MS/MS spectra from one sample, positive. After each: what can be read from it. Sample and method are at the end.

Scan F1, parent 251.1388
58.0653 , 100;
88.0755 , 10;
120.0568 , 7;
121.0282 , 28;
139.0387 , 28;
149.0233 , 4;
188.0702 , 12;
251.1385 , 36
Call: Ion formula C13H19N2O3+; adduct and structure open. Estimated probability 0.98. Observed at 100 s.
Peak formulas, by exact mass: 58.0653 C3H8N+; 88.0755 C4H10NO+; 121.0282 C7H5O2+; 139.0387 C7H7O3+; 149.0233 C8H5O3+; 188.0702 C11H10NO2+; 251.1385 C13H19N2O3+ (precursor)

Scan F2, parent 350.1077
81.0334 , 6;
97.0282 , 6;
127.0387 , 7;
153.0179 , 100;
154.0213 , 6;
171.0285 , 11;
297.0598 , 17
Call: Ion formula C13H20NO10+; adduct and structure open. Class: Benzene and substituted derivatives. Estimated probability 0.99. Observed at 106 s.
Peak formulas, by exact mass: 81.0334 C5H5O+; 97.0282 C5H5O2+; 127.0387 C6H7O3+; 153.0179 C7H5O4+; 171.0285 C7H7O5+; 297.0598 C13H13O8+

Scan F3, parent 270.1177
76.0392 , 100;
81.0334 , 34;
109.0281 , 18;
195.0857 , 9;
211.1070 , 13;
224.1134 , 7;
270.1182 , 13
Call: Precursor ion composition C9H20NO8+; no structure assigned. Observed at 80 s.
Peak formulas, by exact mass: 76.0392 C2H6NO2+; 81.0334 C5H5O+; 109.0281 C6H5O2+; 195.0857 C7H15O6+; 224.1134 C8H18NO6+; 270.1182 C9H20NO8+ (precursor)

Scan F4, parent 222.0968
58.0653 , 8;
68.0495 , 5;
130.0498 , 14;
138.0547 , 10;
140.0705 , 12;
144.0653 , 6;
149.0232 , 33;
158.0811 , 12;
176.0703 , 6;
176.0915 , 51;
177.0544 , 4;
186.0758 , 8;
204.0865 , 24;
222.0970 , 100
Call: C8H16NO6+; most likely C8H15NO6 as [M+H]+. No structure assigned. Estimated probability 0.98. Observed at 80 s.
Possible structures for C8H15NO6 [M+H]+ (probability): O=C(O)C1CC(O)C(O)C(C(O)CO)N1: 0.18; CC(NC(CCC(=O)O)C(=O)O)C(O)O (in silico): 0.03; not listed: 0.79
Peak formulas, by exact mass: 58.0653 C3H8N+; 68.0495 C4H6N+; 130.0498 C5H8NO3+; 138.0547 C7H8NO2+; 140.0705 C7H10NO2+; 144.0653 C6H10NO3+; 158.0811 C7H12NO3+; 176.0915 C7H14NO4+; 186.0758 C8H12NO4+; 204.0865 C8H14NO5+; 222.0970 C8H16NO6+ (precursor)

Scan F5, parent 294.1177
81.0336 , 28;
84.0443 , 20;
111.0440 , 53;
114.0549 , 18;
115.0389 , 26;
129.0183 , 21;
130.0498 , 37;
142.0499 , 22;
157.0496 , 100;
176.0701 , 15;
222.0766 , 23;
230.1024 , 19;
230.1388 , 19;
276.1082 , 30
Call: C11H20NO8+; most likely C11H19NO8 as [M+H]+. No structure assigned. Estimated probability 0.92. Observed at 98 s.
Possible structures (probability): O=C(O)CCC(NCC(O)C(O)C(O)C(O)CO)C(=O)O as [M+H-H2O]+: 0.15; O=C(O)C1CCC(=O)N1CC(O)C(O)C(O)C(O)CO as [M+H]+: 0.10; not listed: 0.75
Peak formulas, by exact mass: 81.0336 C5H5O+; 84.0443 C4H6NO+; 111.0440 C6H7O2+; 114.0549 C5H8NO2+; 115.0389 C5H7O3+; 129.0183 C5H5O4+; 130.0498 C5H8NO3+; 142.0499 C6H8NO3+; 157.0496 C7H9O4+; 176.0701 C10H10NO2+; 222.0766 C11H12NO4+; 230.1024 C10H16NO5+; 276.1082 C11H18NO7+

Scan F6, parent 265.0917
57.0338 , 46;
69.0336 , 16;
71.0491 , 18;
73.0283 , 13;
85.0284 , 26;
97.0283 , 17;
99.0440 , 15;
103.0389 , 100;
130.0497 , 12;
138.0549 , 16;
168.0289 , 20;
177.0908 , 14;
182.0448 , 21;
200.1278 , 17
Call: Ion formula C10H17O8+; adduct and structure open. Estimated probability 0.99. Observed at 101 s.
Peak formulas, by exact mass: 57.0338 C3H5O+; 69.0336 C4H5O+; 71.0491 C4H7O+; 73.0283 C3H5O2+; 85.0284 C4H5O2+; 97.0283 C5H5O2+; 99.0440 C5H7O2+; 103.0389 C4H7O3+

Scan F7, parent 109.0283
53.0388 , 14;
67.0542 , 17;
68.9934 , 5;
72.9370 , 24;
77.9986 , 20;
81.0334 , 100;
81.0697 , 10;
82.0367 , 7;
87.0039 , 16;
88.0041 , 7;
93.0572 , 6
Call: Ion formula C6H5O2+; adduct and structure open. May be an in-source fragment. Estimated probability 0.98. Observed at 107 s.
Peak formulas, by exact mass: 53.0388 C4H5+; 81.0334 C5H5O+

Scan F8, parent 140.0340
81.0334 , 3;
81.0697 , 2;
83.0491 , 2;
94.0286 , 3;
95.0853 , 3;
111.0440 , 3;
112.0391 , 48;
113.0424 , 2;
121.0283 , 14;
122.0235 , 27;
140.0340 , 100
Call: C6H6NO3+; most likely C6H5NO3 as [M+H]+. No structure assigned. Estimated probability 0.98. Observed at 100 s.
Possible structures for C6H5NO3 [M+H]+ (probability): 5-Hydroxypicolinic acid, O=C(O)c1ccc(O)cn1: 0.16; 2-oxo-3H-pyridine-6-carboxylic acid, O=C1CC=CC(C(=O)O)=N1: 0.03; not listed: 0.81
Peak formulas, by exact mass: 81.0334 C5H5O+; 94.0286 C5H4NO+; 112.0391 C5H6NO2+; 122.0235 C6H4NO2+; 140.0340 C6H6NO3+ (precursor)

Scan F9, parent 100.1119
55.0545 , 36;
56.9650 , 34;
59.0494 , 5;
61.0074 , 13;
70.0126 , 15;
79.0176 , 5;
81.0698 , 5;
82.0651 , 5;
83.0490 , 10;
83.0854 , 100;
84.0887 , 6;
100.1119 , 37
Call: Ion formula C6H14N+; adduct and structure open. Class: Organonitrogen compounds. Estimated probability 0.99. Observed at 79 s.
Peak formulas, by exact mass: 55.0545 C4H7+; 83.0854 C6H11+; 100.1119 C6H14N+ (precursor)

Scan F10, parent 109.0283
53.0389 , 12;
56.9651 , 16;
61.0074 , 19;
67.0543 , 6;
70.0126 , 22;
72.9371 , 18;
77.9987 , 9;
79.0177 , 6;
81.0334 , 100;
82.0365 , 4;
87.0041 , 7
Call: Ion formula C6H5O2+; adduct and structure open. Estimated probability 0.98. Observed at 75 s.
Possible structures (probability): 1,4-benzoquinone, O=C1C=CC(=O)C=C1 as [M+H]+: 0.23; 1,2-Benzoquinone, O=C1C=CC=CC1=O as [M+H]+: 0.18; 5-Hydroxymethyl-2-furancarboxaldehyde, O=Cc1ccc(CO)o1 as [M+H-H2O]+: 0.10; Pyrogallol, Oc1cccc(O)c1O as [M+H-H2O]+: 0.05; Hydroxyquinol, Oc1ccc(O)c(O)c1 as [M+H-H2O]+: 0.03; not listed: 0.41
Peak formulas, by exact mass: 53.0389 C4H5+; 79.0177 C5H3O+; 81.0334 C5H5O+

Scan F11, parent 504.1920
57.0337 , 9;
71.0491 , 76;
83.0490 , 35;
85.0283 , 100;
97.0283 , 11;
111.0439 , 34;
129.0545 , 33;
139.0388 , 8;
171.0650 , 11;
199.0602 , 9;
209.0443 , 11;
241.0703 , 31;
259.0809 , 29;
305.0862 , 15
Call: C18H34NO15+; most likely C18H30O15 as [M+NH4]+. No structure assigned. Class: Organooxygen compounds. Estimated probability 0.99. Observed at 93 s.
Peak formulas, by exact mass: 57.0337 C3H5O+; 71.0491 C4H7O+; 83.0490 C5H7O+; 85.0283 C4H5O2+; 97.0283 C5H5O2+; 111.0439 C6H7O2+; 129.0545 C6H9O3+; 139.0388 C7H7O3+; 171.0650 C8H11O4+; 199.0602 C9H11O5+; 209.0443 C10H9O5+; 241.0703 C11H13O6+; 259.0809 C11H15O7+

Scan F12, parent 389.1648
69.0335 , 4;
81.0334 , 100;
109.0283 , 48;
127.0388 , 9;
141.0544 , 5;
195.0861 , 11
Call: Ion formula C14H29O12+; adduct and structure open. Class: Organooxygen compounds. Estimated probability 1.00. Observed at 87 s.
Possible structures for C7H14O6 [2M+H]+ (probability): Quebrachitol, COC1C(O)C(O)C(O)C(O)C1O: 0.30; not listed: 0.70
Peak formulas, by exact mass: 69.0335 C4H5O+; 81.0334 C5H5O+; 109.0283 C6H5O2+; 127.0388 C6H7O3+; 141.0544 C7H9O3+; 195.0861 C7H15O6+

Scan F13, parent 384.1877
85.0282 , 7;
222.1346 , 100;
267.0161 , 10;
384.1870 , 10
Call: C16H26N5O6+; most likely C16H25N5O6 as [M+H]+. No structure assigned. Estimated probability 0.94. Observed at 103 s.
Possible structures for C16H25N5O6 [M+H]+ (probability): Dihydrozeatin O-Glucoside, CC(CCNc1ncnc2[nH]cnc12)COC1OC(CO)C(O)C(O)C1O: 0.22; Dihydrozeatin-9-glucoside, CC(CO)CCNc1ncnc2c1ncn2C1OC(CO)C(O)C(O)C1O: 0.20; dihydrozeatin-7-N-glucose, CC(CO)CCNc1ncnc2ncn(C3OC(CO)C(O)C(O)C3O)c12: 0.19; not listed: 0.39
Peak formulas, by exact mass: 85.0282 C4H5O2+; 222.1346 C10H16N5O+; 384.1870 C16H26N5O6+ (precursor)

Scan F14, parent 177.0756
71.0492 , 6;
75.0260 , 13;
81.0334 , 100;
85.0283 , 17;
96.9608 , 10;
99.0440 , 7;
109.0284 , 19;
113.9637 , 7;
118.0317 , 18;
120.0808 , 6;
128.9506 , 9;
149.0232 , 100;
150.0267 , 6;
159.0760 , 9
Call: Ion formula C7H13O5+; adduct and structure open. This ion alone may not settle the call. Estimated probability 0.97. Observed at 78 s.
Peak formulas, by exact mass: 71.0492 C4H7O+; 81.0334 C5H5O+; 85.0283 C4H5O2+; 99.0440 C5H7O2+; 109.0284 C6H5O2+

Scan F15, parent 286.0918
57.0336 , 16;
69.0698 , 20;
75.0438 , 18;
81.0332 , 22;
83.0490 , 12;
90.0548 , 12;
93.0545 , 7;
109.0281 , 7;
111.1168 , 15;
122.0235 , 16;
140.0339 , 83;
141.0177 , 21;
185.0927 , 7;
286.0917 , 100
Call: Ion formula probably C12H16NO7+. Estimated probability 0.90. Observed at 81 s.
Peak formulas, by exact mass: 57.0336 C3H5O+; 69.0698 C5H9+; 75.0438 C3H7O2+; 81.0332 C5H5O+; 83.0490 C5H7O+; 90.0548 C3H8NO2+; 93.0545 C3H9O3+; 109.0281 C6H5O2+; 122.0235 C6H4NO2+; 140.0339 C6H6NO3+; 141.0177 C6H5O4+; 286.0917 C12H16NO7+ (precursor)

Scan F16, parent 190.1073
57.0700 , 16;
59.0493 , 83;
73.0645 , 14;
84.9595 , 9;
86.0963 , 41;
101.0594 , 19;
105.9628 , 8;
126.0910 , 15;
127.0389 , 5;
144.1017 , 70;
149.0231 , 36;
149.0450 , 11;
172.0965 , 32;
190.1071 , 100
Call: Ion formula C8H16NO4+; adduct and structure open. Estimated probability 1.00. Observed at 84 s.
Peak formulas, by exact mass: 57.0700 C4H9+; 59.0493 C3H7O+; 73.0645 C4H9O+; 86.0963 C5H12N+; 101.0594 C5H9O2+; 126.0910 C7H12NO+; 127.0389 C6H7O3+; 144.1017 C7H14NO2+; 172.0965 C8H14NO3+; 190.1071 C8H16NO4+ (precursor)

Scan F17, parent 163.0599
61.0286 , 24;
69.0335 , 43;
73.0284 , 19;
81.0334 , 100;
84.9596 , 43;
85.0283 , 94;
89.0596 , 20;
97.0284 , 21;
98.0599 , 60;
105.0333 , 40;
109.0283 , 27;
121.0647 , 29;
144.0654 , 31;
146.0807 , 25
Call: Ion formula C6H11O5+; adduct and structure open. Estimated probability 1.00. Observed at 78 s.
Peak formulas, by exact mass: 61.0286 C2H5O2+; 69.0335 C4H5O+; 73.0284 C3H5O2+; 81.0334 C5H5O+; 85.0283 C4H5O2+; 89.0596 C4H9O2+; 97.0284 C5H5O2+; 109.0283 C6H5O2+

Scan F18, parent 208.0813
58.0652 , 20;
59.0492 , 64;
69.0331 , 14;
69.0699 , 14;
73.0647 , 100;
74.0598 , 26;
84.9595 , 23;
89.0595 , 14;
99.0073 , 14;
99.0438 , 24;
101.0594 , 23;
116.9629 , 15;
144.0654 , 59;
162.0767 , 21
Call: Ion formula C7H14NO6+; adduct and structure open. Estimated probability 0.92. Observed at 99 s.
Peak formulas, by exact mass: 58.0652 C3H8N+; 59.0492 C3H7O+; 69.0331 C4H5O+; 69.0699 C5H9+; 73.0647 C4H9O+; 74.0598 C3H8NO+; 89.0595 C4H9O2+; 99.0073 C4H3O3+; 99.0438 C5H7O2+; 101.0594 C5H9O2+; 144.0654 C6H10NO3+; 162.0767 C6H12NO4+

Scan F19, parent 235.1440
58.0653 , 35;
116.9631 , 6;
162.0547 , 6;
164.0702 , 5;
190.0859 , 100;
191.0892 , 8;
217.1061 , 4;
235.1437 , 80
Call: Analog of Bufotenine (CN(C)CCc1c[nH]c2ccc(O)cc12); mass difference +30.0106, +CH2O. 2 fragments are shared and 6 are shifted. That gives C13H18N2O2 ([M+H]+). The formula is firmer than the structure. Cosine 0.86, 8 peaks. Observed at 97 s.
Peak formulas, by exact mass: 58.0653 C3H8N+; 162.0547 C9H8NO2+; 164.0702 C9H10NO2+; 190.0859 C11H12NO2+; 235.1437 C13H19N2O2+ (precursor)

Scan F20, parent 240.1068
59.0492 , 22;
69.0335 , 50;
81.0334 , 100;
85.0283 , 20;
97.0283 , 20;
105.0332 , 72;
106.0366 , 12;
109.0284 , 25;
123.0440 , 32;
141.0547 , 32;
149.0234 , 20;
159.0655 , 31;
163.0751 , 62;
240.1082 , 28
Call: C8H18NO7+; most likely C8H14O7 as [M+NH4]+. No structure assigned. Estimated probability 0.96. Observed at 84 s.
Peak formulas, by exact mass: 59.0492 C3H7O+; 69.0335 C4H5O+; 81.0334 C5H5O+; 85.0283 C4H5O2+; 97.0283 C5H5O2+; 105.0332 C7H5O+; 109.0284 C6H5O2+; 123.0440 C7H7O2+; 141.0547 C7H9O3+; 159.0655 C7H11O4+; 240.1082 C8H18NO7+ (precursor)

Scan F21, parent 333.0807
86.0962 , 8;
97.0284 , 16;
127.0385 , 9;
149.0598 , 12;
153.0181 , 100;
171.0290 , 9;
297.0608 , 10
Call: C13H17O10+; most likely C13H16O10 as [M+H]+. No structure assigned. Estimated probability 0.95. Observed at 104 s.
Peak formulas, by exact mass: 97.0284 C5H5O2+; 127.0385 C6H7O3+; 149.0598 C9H9O2+; 153.0181 C7H5O4+; 171.0290 C7H7O5+; 297.0608 C13H13O8+

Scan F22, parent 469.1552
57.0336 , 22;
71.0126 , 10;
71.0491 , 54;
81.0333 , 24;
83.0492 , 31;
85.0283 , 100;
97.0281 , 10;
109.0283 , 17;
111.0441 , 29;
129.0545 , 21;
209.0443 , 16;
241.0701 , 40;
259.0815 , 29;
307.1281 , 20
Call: Ion formula C18H29O14+; adduct and structure open. Estimated probability 0.99. Observed at 92 s.
Peak formulas, by exact mass: 57.0336 C3H5O+; 71.0126 C3H3O2+; 71.0491 C4H7O+; 81.0333 C5H5O+; 83.0492 C5H7O+; 85.0283 C4H5O2+; 97.0281 C5H5O2+; 109.0283 C6H5O2+; 111.0441 C6H7O2+; 129.0545 C6H9O3+; 209.0443 C10H9O5+; 241.0701 C11H13O6+; 259.0815 C11H15O7+

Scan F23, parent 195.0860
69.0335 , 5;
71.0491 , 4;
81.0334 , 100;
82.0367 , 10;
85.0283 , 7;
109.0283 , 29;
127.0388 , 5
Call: [M+H]+ of C7H14O6. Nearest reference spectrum Quebrachitol, COC1C(O)C(O)C(O)C(O)C1O; the fit is partial, so an isomer is as likely. Compound class: Organooxygen compounds. Observed at 87 s.
Peak formulas, by exact mass: 69.0335 C4H5O+; 71.0491 C4H7O+; 81.0334 C5H5O+; 85.0283 C4H5O2+; 109.0283 C6H5O2+; 127.0388 C6H7O3+

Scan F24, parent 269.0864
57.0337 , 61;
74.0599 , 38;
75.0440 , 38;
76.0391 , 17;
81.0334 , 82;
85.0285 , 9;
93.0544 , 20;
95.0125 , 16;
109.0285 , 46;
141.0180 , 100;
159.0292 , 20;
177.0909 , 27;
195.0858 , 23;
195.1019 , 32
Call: C9H17O9+; most likely C9H16O9 as [M+H]+. No structure assigned. Estimated probability 0.93. Observed at 87 s.
Possible structures for C9H16O9 [M+H]+ (probability): O=C(O)C1OC(OCC(O)CO)C(O)C(O)C1O (in silico): 0.06; O=C(O)C1OC(OC(CO)CO)C(O)C(O)C1O (in silico): 0.05; not listed: 0.89
Peak formulas, by exact mass: 57.0337 C3H5O+; 75.0440 C3H7O2+; 81.0334 C5H5O+; 85.0285 C4H5O2+; 93.0544 C3H9O3+; 95.0125 C5H3O2+; 109.0285 C6H5O2+; 141.0180 C6H5O4+; 159.0292 C6H7O5+; 195.0858 C7H15O6+

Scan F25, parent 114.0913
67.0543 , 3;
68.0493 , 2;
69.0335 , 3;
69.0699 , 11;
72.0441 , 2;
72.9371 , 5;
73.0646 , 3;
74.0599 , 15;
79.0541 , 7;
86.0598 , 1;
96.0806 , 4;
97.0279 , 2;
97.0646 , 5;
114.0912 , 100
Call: Ion formula C6H12NO+; adduct and structure open. Estimated probability 1.00. Observed at 105 s.
Peak formulas, by exact mass: 67.0543 C5H7+; 68.0493 C4H6N+; 69.0335 C4H5O+; 69.0699 C5H9+; 72.0441 C3H6NO+; 73.0646 C4H9O+; 74.0599 C3H8NO+; 79.0541 C6H7+; 86.0598 C4H8NO+; 96.0806 C6H10N+; 97.0646 C6H9O+; 114.0912 C6H12NO+ (precursor)

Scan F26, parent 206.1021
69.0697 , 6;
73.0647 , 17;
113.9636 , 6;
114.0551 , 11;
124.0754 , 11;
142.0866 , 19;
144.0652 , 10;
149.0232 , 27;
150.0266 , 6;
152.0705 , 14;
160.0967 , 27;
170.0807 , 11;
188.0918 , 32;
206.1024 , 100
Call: C8H16NO5+; most likely C8H15NO5 as [M+H]+. No structure assigned. Estimated probability 0.92. Observed at 82 s.
Peak formulas, by exact mass: 69.0697 C5H9+; 73.0647 C4H9O+; 114.0551 C5H8NO2+; 124.0754 C7H10NO+; 142.0866 C7H12NO2+; 144.0652 C6H10NO3+; 152.0705 C8H10NO2+; 160.0967 C7H14NO3+; 170.0807 C8H12NO3+; 188.0918 C8H14NO4+; 206.1024 C8H16NO5+ (precursor)

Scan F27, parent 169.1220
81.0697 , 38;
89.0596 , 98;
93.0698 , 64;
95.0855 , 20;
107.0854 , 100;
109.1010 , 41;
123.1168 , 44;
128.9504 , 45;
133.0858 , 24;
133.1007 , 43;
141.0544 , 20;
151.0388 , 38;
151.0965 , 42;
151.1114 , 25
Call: C10H17O2+; most likely C10H16O2 as [M+H]+. No structure assigned. Estimated probability 0.91. Observed at 102 s.
Peak formulas, by exact mass: 81.0697 C6H9+; 93.0698 C7H9+; 95.0855 C7H11+; 107.0854 C8H11+; 109.1010 C8H13+; 123.1168 C9H15+; 133.1007 C10H13+; 151.1114 C10H15O+

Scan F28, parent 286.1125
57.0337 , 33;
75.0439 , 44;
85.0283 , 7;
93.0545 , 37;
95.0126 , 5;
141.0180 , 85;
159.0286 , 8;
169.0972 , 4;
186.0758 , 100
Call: Ion formula C9H20NO9+; adduct and structure open. Estimated probability 1.00. Observed at 95 s.
Peak formulas, by exact mass: 57.0337 C3H5O+; 75.0439 C3H7O2+; 85.0283 C4H5O2+; 93.0545 C3H9O3+; 95.0126 C5H3O2+; 141.0180 C6H5O4+; 159.0286 C6H7O5+; 186.0758 C8H12NO4+

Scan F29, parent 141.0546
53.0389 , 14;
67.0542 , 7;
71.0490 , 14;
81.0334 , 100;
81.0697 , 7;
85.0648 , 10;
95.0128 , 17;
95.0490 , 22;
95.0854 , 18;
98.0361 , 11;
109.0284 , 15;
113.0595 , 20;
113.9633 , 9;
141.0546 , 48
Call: C7H9O3+; most likely C7H8O3 as [M+H]+. No structure assigned. Estimated probability 0.84. Observed at 88 s.
Peak formulas, by exact mass: 53.0389 C4H5+; 67.0542 C5H7+; 71.0490 C4H7O+; 81.0334 C5H5O+; 85.0648 C5H9O+; 95.0128 C5H3O2+; 95.0490 C6H7O+; 109.0284 C6H5O2+; 113.0595 C6H9O2+; 141.0546 C7H9O3+ (precursor)

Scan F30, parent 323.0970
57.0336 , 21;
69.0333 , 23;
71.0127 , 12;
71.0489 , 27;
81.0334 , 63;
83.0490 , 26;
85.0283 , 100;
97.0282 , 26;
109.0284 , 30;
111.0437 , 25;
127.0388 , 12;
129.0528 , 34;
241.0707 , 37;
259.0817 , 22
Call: Ion formula C12H19O10+; adduct and structure open. Estimated probability 0.97. Observed at 91 s.
Peak formulas, by exact mass: 57.0336 C3H5O+; 69.0333 C4H5O+; 71.0127 C3H3O2+; 71.0489 C4H7O+; 81.0334 C5H5O+; 83.0490 C5H7O+; 85.0283 C4H5O2+; 97.0282 C5H5O2+; 109.0284 C6H5O2+; 111.0437 C6H7O2+; 127.0388 C6H7O3+; 241.0707 C11H13O6+; 259.0817 C11H15O7+

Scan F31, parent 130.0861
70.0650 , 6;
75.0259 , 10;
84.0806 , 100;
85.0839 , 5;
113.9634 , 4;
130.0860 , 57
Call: C6H12NO2+; most likely C6H11NO2 as [M+H]+. No structure assigned. Estimated probability 0.97. Observed at 82 s.
Peak formulas, by exact mass: 70.0650 C4H8N+; 84.0806 C5H10N+; 130.0860 C6H12NO2+ (precursor)

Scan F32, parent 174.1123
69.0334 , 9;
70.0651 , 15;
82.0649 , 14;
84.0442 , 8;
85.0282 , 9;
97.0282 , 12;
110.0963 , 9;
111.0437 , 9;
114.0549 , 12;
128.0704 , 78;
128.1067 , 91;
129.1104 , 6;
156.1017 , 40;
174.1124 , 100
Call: Ion formula C8H16NO3+; adduct and structure open. Class: Carboxylic acids and derivatives. Estimated probability 1.00. Observed at 93 s.
Peak formulas, by exact mass: 69.0334 C4H5O+; 70.0651 C4H8N+; 82.0649 C5H8N+; 84.0442 C4H6NO+; 85.0282 C4H5O2+; 97.0282 C5H5O2+; 110.0963 C7H12N+; 111.0437 C6H7O2+; 114.0549 C5H8NO2+; 128.0704 C6H10NO2+; 128.1067 C7H14NO+; 156.1017 C8H14NO2+; 174.1124 C8H16NO3+ (precursor)

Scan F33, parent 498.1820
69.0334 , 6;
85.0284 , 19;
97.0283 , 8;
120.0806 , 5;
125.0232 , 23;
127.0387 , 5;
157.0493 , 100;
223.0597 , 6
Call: C19H32NO14+; most likely C19H28O14 as [M+NH4]+. No structure assigned. Estimated probability 0.98. Observed at 106 s.
Possible structures for C19H28O14 [M+NH4]+ (probability): COc1cc(OC2OC(COC3OC(CO)C(O)C(O)C3O)C(O)C(O)C2O)cc(O)c1O (in silico): 0.09; COc1c(O)cc(OC2OC(COC3OC(CO)C(O)C(O)C3O)C(O)C(O)C2O)cc1O (in silico): 0.04; not listed: 0.87
Peak formulas, by exact mass: 69.0334 C4H5O+; 85.0284 C4H5O2+; 97.0283 C5H5O2+; 125.0232 C6H5O3+; 127.0387 C6H7O3+; 157.0493 C7H9O4+; 223.0597 C11H11O5+

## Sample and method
The study covers: Aspergillaceae sp., Meruliaceae sp.
Instrument: Q Exactive Plus
Material: unwetted wood shavings
Extract: 50/50 methanol/water
Dataset: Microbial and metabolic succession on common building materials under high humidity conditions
